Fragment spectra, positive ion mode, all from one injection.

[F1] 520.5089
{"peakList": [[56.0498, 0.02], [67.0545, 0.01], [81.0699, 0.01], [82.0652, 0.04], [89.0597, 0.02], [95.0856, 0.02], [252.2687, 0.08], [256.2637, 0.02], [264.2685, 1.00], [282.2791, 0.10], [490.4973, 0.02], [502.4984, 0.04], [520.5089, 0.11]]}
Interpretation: Composition C34H66NO2+; not identified further. Observed at 2.0 min.
Assigned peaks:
  252.2687: C17H34N+
  264.2685: C18H34N+
  282.2791: C18H36NO+
  520.5089: C34H66NO2+ precursor

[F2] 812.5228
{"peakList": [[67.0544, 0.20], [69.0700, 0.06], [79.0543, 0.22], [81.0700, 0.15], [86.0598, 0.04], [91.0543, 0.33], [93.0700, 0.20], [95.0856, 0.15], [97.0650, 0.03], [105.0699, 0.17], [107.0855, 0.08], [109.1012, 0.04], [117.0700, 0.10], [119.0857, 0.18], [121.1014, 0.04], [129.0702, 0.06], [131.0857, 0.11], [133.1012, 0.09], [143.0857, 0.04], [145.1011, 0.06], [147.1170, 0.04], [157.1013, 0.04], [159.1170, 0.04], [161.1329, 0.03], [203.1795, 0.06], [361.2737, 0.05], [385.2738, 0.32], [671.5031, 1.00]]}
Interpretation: Level 3: PE 42:10 | C47H74NO8P | [M+H]+. Observed at 2.0 min.
Assigned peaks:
  67.0544: C5H7+
  69.0700: C5H9+
  79.0543: C6H7+
  81.0700: C6H9+
  86.0598: C4H8NO+
  91.0543: C7H7+
  93.0700: C7H9+
  95.0856: C7H11+
  105.0699: C8H9+
  107.0855: C8H11+
  117.0700: C9H9+
  119.0857: C9H11+
  121.1014: C9H13+
  129.0702: C10H9+
  131.0857: C10H11+
  133.1012: C10H13+
  143.0857: C11H11+
  145.1011: C11H13+
  147.1170: C11H15+
  203.1795: C15H23+
  361.2737: C23H37O3+
  385.2738: C25H37O3+
  671.5031: C45H67O4+

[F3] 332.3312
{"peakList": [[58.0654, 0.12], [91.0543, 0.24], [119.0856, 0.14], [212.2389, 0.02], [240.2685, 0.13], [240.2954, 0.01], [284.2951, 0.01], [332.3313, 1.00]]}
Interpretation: Ion formula probably C23H42N+. Observed at 2.0 min.
Assigned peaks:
  58.0654: C3H8N+
  91.0543: C7H7+
  119.0856: C9H11+
  240.2685: C16H34N+
  332.3313: C23H42N+ precursor

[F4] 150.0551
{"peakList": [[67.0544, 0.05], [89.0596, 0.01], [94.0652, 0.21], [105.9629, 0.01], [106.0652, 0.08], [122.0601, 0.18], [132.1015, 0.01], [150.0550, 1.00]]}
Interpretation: Composition C8H8NO2+; not identified further. Likely class: Pyridines and derivatives. Observed at 2.0 min.
Assigned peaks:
  67.0544: C5H7+
  94.0652: C6H8N+
  106.0652: C7H8N+
  122.0601: C7H8NO+
  150.0550: C8H8NO2+ precursor

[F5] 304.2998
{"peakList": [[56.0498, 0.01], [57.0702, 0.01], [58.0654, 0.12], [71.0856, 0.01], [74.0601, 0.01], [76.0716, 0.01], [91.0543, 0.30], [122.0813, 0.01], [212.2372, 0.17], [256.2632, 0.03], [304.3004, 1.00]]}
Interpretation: [M]+ of C21H38N: Benzododecinium, CCCCCCCCCCCC[N+](C)(C)Cc1ccccc1, or an isomer much like it. Likely class: Benzene and substituted derivatives. Observed at 2.0 min.
Chance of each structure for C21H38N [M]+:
  0.96 Benzododecinium, CCCCCCCCCCCC[N+](C)(C)Cc1ccccc1
  0.04 not listed
Assigned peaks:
  58.0654: C3H8N+
  91.0543: C7H7+
  212.2372: C14H30N+
  304.3004: C21H38N+ precursor

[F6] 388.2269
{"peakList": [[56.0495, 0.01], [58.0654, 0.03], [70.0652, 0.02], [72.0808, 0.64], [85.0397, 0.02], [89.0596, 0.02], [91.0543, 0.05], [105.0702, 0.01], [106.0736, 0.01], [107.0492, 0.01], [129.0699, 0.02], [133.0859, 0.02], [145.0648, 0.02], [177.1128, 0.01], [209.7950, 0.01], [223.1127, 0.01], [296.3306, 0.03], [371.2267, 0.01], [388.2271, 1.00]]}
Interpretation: Putatively 4-Hydroxytamoxifen (C26H29NO2, [M+H]+): CCC(=C(c1ccc(O)cc1)c1ccc(OCCN(C)C)cc1)c1ccccc1 The spectrum does not separate it from Droloxifene (CCC(=C(c1ccc(OCCN(C)C)cc1)c1cccc(O)c1)c1ccccc1). Class: Phenylpropanoids and polyketides > Stilbenes. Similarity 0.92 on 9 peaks. Observed at 2.0 min.
Assigned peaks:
  58.0654: C3H8N+
  70.0652: C4H8N+
  72.0808: C4H10N+
  91.0543: C7H7+
  107.0492: C7H7O+
  129.0699: C10H9+
  145.0648: C10H9O+
  223.1127: C16H15O+
  388.2271: C26H30NO2+ precursor

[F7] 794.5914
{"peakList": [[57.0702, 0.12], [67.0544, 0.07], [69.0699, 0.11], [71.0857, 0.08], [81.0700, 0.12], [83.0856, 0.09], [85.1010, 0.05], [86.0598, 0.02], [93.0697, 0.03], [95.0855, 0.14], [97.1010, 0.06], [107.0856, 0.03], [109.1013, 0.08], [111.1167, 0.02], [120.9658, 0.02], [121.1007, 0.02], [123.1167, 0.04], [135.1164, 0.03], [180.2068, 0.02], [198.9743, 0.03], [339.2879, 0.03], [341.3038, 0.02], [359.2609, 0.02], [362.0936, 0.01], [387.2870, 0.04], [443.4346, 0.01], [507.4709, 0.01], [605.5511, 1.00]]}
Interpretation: phosphatidylglycerol (or its isomer BMP); PG 36:1; C42H81O10P; [M+NH4]+. Only the total of carbons and double bonds is known. Observed at 2.0 min.
Assigned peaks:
  57.0702: C4H9+
  67.0544: C5H7+
  69.0699: C5H9+
  71.0857: C5H11+
  81.0700: C6H9+
  83.0856: C6H11+
  85.1010: C6H13+
  95.0855: C7H11+
  97.1010: C7H13+
  109.1013: C8H13+
  123.1167: C9H15+
  605.5511: C39H73O4+

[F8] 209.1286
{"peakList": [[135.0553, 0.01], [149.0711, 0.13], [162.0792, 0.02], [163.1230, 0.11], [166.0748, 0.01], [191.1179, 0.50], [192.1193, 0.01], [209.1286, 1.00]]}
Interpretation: Composition C11H17N2O2+; not identified further. Observed at 2.0 min.
Assigned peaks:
  149.0711: C8H9N2O+
  163.1230: C10H15N2+
  191.1179: C11H15N2O+
  209.1286: C11H17N2O2+ precursor

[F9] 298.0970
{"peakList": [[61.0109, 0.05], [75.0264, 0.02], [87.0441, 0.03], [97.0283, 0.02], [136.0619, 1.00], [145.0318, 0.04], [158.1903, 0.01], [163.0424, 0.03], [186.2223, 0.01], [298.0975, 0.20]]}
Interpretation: Neutral formula C11H15N5O3S ([M+H]+); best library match 5'-methylthioadenosine, SMILES CSCC1OC(n2cnc3c(N)ncnc32)C(O)C1O. Class: Nucleosides, nucleotides, and analogues / 5-deoxyribonucleosides. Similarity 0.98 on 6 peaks. Observed at 2.0 min.
Assigned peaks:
  61.0109: C2H5S+
  75.0264: C3H7S+
  97.0283: C5H5O2+
  136.0619: C5H6N5+ protonated adenine
  145.0318: C6H9O2S+
  163.0424: C6H11O3S+ (*C1OC(CSC)C(O)C1O)
  298.0975: C11H16N5O3S+ precursor

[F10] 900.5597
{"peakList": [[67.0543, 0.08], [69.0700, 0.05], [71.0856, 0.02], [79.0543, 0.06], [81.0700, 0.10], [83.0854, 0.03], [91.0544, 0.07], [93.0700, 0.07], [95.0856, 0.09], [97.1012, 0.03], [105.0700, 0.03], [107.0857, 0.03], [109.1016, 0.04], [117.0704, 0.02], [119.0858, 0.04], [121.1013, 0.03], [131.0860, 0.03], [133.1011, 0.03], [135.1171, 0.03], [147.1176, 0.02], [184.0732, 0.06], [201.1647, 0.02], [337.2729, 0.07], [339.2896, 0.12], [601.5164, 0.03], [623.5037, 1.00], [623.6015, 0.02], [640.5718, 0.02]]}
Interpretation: PI 38:6, C47H79O13P, [M+NH4]+; phosphatidylinositol by its class-specific fragments. Sum composition; the individual chains are not resolved. Observed at 2.0 min.
Assigned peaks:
  67.0543: C5H7+
  69.0700: C5H9+
  79.0543: C6H7+
  81.0700: C6H9+
  91.0544: C7H7+
  93.0700: C7H9+
  95.0856: C7H11+
  119.0858: C9H11+
  337.2729: C21H37O3+
  339.2896: C21H39O3+
  623.5037: C41H67O4+

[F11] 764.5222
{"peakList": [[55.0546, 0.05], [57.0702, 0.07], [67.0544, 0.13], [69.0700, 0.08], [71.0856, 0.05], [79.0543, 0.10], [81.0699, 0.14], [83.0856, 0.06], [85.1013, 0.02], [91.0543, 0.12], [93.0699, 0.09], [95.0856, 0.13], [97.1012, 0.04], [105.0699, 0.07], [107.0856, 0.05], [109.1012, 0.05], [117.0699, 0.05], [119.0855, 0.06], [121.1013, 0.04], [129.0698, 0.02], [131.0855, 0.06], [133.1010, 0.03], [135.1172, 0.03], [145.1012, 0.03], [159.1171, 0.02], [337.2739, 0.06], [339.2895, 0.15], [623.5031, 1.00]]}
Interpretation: Fragments are those of a phosphatidylethanolamine. Mass fits PE 38:6, C43H74NO8P, as [M+H]+. Sum composition; the individual chains are not resolved. Observed at 2.1 min.
Assigned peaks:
  55.0546: C4H7+
  57.0702: C4H9+
  67.0544: C5H7+
  69.0700: C5H9+
  71.0856: C5H11+
  79.0543: C6H7+
  81.0699: C6H9+
  83.0856: C6H11+
  91.0543: C7H7+
  93.0699: C7H9+
  95.0856: C7H11+
  105.0699: C8H9+
  107.0856: C8H11+
  109.1012: C8H13+
  117.0699: C9H9+
  119.0855: C9H11+
  121.1013: C9H13+
  131.0855: C10H11+
  337.2739: C21H37O3+
  339.2895: C21H39O3+
  623.5031: C41H67O4+

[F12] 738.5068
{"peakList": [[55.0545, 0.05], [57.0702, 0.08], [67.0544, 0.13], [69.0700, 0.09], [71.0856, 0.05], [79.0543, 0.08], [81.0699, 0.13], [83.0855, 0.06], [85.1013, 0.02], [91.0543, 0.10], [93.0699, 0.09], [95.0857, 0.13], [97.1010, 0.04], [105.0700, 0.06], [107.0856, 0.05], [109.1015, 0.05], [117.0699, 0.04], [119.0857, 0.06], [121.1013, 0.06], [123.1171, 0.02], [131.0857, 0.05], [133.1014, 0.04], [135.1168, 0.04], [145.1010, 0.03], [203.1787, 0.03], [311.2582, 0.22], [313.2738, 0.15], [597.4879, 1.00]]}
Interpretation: Level 3: PE 36:5 | C41H72NO8P | [M+H]+. Observed at 2.1 min.
Assigned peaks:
  55.0545: C4H7+
  57.0702: C4H9+
  67.0544: C5H7+
  69.0700: C5H9+
  71.0856: C5H11+
  79.0543: C6H7+
  81.0699: C6H9+
  83.0855: C6H11+
  91.0543: C7H7+
  93.0699: C7H9+
  95.0857: C7H11+
  105.0700: C8H9+
  107.0856: C8H11+
  109.1015: C8H13+
  117.0699: C9H9+
  119.0857: C9H11+
  121.1013: C9H13+
  131.0857: C10H11+
  133.1014: C10H13+
  135.1168: C10H15+
  311.2582: C19H35O3+
  313.2738: C19H37O3+
  597.4879: C39H65O4+

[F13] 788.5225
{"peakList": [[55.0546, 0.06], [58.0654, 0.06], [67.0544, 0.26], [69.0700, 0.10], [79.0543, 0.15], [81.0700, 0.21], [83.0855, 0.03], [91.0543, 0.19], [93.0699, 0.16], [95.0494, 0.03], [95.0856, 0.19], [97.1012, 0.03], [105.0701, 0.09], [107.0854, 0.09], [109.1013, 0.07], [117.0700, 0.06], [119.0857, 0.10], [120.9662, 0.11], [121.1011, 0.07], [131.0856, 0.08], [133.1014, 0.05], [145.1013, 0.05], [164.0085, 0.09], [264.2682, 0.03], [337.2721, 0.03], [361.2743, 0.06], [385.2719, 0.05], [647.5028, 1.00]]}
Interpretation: [M+H]+ of PE 40:8, C45H74NO8P (rule-based lipid annotation). Sum composition; the individual chains are not resolved. Observed at 2.1 min.
Assigned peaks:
  55.0546: C4H7+
  58.0654: C3H8N+
  67.0544: C5H7+
  69.0700: C5H9+
  79.0543: C6H7+
  81.0700: C6H9+
  91.0543: C7H7+
  93.0699: C7H9+
  95.0856: C7H11+
  105.0701: C8H9+
  107.0854: C8H11+
  109.1013: C8H13+
  117.0700: C9H9+
  119.0857: C9H11+
  121.1011: C9H13+
  131.0856: C10H11+
  133.1014: C10H13+
  145.1013: C11H13+
  361.2743: C23H37O3+
  385.2719: C18H42O6P+
  647.5028: C43H67O4+

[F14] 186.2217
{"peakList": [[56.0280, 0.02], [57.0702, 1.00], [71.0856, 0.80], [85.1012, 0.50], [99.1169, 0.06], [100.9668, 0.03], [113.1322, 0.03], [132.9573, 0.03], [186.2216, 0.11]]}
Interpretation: Composition C12H28N+; not identified further. Likely class: Organonitrogen compounds. Observed at 2.1 min.
Assigned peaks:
  57.0702: C4H9+
  71.0856: C5H11+
  85.1012: C6H13+
  99.1169: C7H15+
  186.2216: C12H28N+ precursor

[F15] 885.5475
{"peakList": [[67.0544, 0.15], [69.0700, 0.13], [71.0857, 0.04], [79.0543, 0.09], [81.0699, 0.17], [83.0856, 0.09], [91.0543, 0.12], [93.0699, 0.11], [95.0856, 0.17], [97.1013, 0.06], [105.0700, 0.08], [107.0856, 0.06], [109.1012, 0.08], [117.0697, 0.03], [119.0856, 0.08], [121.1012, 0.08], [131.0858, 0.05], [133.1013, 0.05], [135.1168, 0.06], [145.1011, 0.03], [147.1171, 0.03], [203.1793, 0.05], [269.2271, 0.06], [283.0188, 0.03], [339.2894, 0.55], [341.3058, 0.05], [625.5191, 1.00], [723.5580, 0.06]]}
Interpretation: C47H82O13P+; most likely C47H81O13P as [M+H]+. No structure assigned. Likely class: Glycerophospholipids. Observed at 2.1 min.
Assigned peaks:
  67.0544: C5H7+
  69.0700: C5H9+
  71.0857: C5H11+
  79.0543: C6H7+
  81.0699: C6H9+
  83.0856: C6H11+
  91.0543: C7H7+
  93.0699: C7H9+
  95.0856: C7H11+
  97.1013: C7H13+
  105.0700: C8H9+
  107.0856: C8H11+
  109.1012: C8H13+
  119.0856: C9H11+
  121.1012: C9H13+
  131.0858: C10H11+
  133.1013: C10H13+
  135.1168: C10H15+
  203.1793: C15H23+
  269.2271: C20H29+
  339.2894: C21H39O3+
  341.3058: C21H41O3+
  625.5191: C41H69O4+
  723.5580: C46H75O6+

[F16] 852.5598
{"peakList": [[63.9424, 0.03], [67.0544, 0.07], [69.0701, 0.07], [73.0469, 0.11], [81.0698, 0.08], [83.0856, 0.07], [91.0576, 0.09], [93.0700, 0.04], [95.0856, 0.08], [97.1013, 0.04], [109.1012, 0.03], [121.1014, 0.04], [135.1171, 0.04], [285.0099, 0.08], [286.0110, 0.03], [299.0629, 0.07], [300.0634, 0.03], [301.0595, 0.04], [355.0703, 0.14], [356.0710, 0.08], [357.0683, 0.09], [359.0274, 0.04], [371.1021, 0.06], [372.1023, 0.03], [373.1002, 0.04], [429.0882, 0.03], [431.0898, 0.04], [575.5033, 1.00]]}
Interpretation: Fragments are those of a phosphatidylinositol. Mass fits PI 34:2, C43H79O13P, as [M+NH4]+. Observed at 2.1 min.
Assigned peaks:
  67.0544: C5H7+
  69.0701: C5H9+
  81.0698: C6H9+
  83.0856: C6H11+
  95.0856: C7H11+
  575.5033: C37H67O4+

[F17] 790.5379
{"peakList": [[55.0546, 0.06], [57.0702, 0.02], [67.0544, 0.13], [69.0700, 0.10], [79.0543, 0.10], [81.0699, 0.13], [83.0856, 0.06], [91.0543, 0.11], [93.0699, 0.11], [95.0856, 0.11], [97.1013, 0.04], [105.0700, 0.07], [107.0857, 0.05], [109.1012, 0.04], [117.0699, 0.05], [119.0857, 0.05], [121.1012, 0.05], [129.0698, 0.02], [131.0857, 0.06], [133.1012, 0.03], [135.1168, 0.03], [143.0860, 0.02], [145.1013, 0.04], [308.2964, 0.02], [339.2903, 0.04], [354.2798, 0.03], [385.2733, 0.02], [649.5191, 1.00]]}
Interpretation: [M+H]+ of PE 40:7, C45H76NO8P (rule-based lipid annotation). Sum composition; the individual chains are not resolved. Observed at 2.1 min.
Assigned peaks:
  55.0546: C4H7+
  67.0544: C5H7+
  69.0700: C5H9+
  79.0543: C6H7+
  81.0699: C6H9+
  83.0856: C6H11+
  91.0543: C7H7+
  93.0699: C7H9+
  95.0856: C7H11+
  97.1013: C7H13+
  105.0700: C8H9+
  107.0857: C8H11+
  109.1012: C8H13+
  117.0699: C9H9+
  119.0857: C9H11+
  121.1012: C9H13+
  131.0857: C10H11+
  339.2903: C21H39O3+
  649.5191: C43H69O4+

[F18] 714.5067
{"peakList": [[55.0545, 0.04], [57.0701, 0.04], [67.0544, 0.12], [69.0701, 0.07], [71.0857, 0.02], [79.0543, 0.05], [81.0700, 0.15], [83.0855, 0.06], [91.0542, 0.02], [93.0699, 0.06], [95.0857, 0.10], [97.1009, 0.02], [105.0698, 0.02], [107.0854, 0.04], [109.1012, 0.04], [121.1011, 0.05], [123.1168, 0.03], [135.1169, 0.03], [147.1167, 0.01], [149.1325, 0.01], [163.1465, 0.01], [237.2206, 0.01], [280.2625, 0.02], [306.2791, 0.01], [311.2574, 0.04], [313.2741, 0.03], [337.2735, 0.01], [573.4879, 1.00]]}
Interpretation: Lipid: PE 34:3 (C39H72NO8P, [M+H]+). Observed at 2.2 min.
Assigned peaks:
  57.0701: C4H9+
  67.0544: C5H7+
  69.0701: C5H9+
  79.0543: C6H7+
  81.0700: C6H9+
  83.0855: C6H11+
  93.0699: C7H9+
  95.0857: C7H11+
  109.1012: C8H13+
  121.1011: C9H13+
  573.4879: C37H65O4+

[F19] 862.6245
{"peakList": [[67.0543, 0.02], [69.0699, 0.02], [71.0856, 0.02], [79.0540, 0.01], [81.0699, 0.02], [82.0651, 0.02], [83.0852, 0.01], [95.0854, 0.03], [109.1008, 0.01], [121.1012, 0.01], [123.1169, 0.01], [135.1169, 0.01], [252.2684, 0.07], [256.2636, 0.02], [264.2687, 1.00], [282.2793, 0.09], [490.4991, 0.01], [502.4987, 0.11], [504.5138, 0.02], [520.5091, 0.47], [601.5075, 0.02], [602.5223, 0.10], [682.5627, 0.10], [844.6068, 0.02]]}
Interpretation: Tentative: Hex2Cer 18:1;O2/16:0 (C46H87NO13, [M+H]+). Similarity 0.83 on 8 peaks. Observed at 2.2 min.
Assigned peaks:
  252.2684: C17H34N+
  264.2687: C18H34N+
  282.2793: C18H36NO+
  504.5138: C34H66NO+
  520.5091: C34H66NO2+
  682.5627: C40H76NO7+

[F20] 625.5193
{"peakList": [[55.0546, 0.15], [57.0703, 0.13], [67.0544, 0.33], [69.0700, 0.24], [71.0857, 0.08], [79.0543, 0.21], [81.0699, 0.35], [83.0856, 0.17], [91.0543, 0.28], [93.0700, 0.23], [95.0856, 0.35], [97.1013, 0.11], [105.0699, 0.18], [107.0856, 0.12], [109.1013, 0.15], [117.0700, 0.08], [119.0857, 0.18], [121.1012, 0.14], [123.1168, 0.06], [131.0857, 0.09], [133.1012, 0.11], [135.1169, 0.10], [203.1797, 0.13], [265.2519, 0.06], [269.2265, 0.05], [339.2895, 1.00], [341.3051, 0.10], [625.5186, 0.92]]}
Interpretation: Composition C41H69O4+; not identified further. Likely class: Glycerolipids. Co-elutes with F15, which gives this ion as a fragment: possibly formed in the source. Observed at 2.2 min.
Assigned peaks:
  55.0546: C4H7+
  57.0703: C4H9+
  67.0544: C5H7+
  69.0700: C5H9+
  71.0857: C5H11+
  79.0543: C6H7+
  81.0699: C6H9+
  83.0856: C6H11+
  91.0543: C7H7+
  93.0700: C7H9+
  95.0856: C7H11+
  97.1013: C7H13+
  105.0699: C8H9+
  107.0856: C8H11+
  109.1013: C8H13+
  117.0700: C9H9+
  119.0857: C9H11+
  121.1012: C9H13+
  123.1168: C9H15+
  131.0857: C10H11+
  133.1012: C10H13+
  135.1169: C10H15+
  203.1797: C15H23+
  265.2519: C18H33O+
  269.2265: C20H29+
  339.2895: C21H39O3+
  341.3051: C21H41O3+
  625.5186: C41H69O4+ precursor

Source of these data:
MS platform: Q Exactive HF
Preparation in this study: Untargeted LC-MS on Q Exactive HF with data-dependent acquisition, reversed-phase and HILIC, positive mode.
Run type: pooled QC
Method: HILIC, positive mode, DDA
Project: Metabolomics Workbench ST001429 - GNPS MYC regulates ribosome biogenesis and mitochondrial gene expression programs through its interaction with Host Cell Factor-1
